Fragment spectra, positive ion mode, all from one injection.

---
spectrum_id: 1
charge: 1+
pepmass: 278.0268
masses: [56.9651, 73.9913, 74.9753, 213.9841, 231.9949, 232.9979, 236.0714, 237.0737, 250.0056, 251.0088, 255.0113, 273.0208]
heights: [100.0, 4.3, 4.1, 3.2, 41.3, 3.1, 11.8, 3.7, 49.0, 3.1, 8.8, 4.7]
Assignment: Unassigned. RT = 6.9 min

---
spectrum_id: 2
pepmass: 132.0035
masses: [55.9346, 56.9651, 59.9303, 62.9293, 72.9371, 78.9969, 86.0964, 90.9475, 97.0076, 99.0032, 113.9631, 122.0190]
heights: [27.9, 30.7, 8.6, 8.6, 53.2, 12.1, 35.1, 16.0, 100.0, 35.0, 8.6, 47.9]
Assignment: Not annotated. RT = 7.1 min

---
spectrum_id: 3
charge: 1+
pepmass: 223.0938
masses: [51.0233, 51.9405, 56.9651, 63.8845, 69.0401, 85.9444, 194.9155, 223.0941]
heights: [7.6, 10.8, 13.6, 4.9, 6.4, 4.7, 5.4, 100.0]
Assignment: Not annotated. RT = 6.6 min

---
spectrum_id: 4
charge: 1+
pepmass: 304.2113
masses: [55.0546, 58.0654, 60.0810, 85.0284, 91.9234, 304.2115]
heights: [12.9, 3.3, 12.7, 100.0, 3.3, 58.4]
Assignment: [M+H]+ of CAR 8:0;O, C15H29NO5 (rule-based lipid annotation). RT = 6.6 min.
Peak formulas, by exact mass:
  m/z 304.2115 C15H30NO5+ (precursor)
  m/z 85.0284 C4H5O2+
  m/z 60.0810 C3H10N+
  m/z 55.0546 C4H7+

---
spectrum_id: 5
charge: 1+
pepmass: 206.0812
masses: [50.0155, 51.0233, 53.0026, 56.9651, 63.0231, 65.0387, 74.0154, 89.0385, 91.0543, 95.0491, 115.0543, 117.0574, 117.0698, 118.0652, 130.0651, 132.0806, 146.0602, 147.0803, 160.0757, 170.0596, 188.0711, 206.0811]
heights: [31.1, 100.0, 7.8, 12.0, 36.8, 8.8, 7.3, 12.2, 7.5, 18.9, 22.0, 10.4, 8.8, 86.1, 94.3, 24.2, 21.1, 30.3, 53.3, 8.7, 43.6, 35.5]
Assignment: [M+H]+ of C11H11NO3: Indolelactic acid, O=C(O)C(O)Cc1c[nH]c2ccccc12. Estimated probability 0.93. RT = 6.5 min.
Peak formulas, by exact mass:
  m/z 206.0811 C11H12NO3+ (precursor)
  m/z 188.0711 C11H10NO2+ (H2O lost)
  m/z 170.0596 C11H8NO+ (2 H2O lost)
  m/z 160.0757 C10H10NO+ (CH2O2 lost)
  m/z 147.0803 C10H11O+ (CHNO2 lost)
  m/z 146.0602 C9H8NO+ (C2H4O2 lost)
  m/z 132.0806 C9H10N+ (C2H2O3 lost)
  m/z 130.0651 C9H8N+ indolylmethyl (quinolinium)
  m/z 118.0652 C8H8N+ (C3H4O3 lost)
  m/z 117.0698 C9H9+ (C2H3NO3 lost)
  m/z 117.0574 C8H7N+•
  m/z 115.0543 C9H7+ (C2H5NO3 lost)
  m/z 95.0491 C6H7O+ (C5H5NO2 lost)
  m/z 91.0543 C7H7+ (C4H5NO3 lost)
  m/z 89.0385 C7H5+ (C4H7NO3 lost)
  m/z 65.0387 C5H5+ (C6H7NO3 lost)
  m/z 63.0231 C5H3+ (C6H9NO3 lost)
  m/z 53.0026 C3HO+ (C8H11NO2 lost)
  m/z 51.0233 C4H3+ (C7H9NO3 lost)
  m/z 50.0155 C4H2+•
Ranked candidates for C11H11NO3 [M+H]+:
  Indolelactic acid, O=C(O)C(O)Cc1c[nH]c2ccccc12 (93%)
  none of these (7%)

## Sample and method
Organism: Homo sapiens
Instrument: Q Exactive
Clinical group: first episode psychosis
Material: plasma
Study: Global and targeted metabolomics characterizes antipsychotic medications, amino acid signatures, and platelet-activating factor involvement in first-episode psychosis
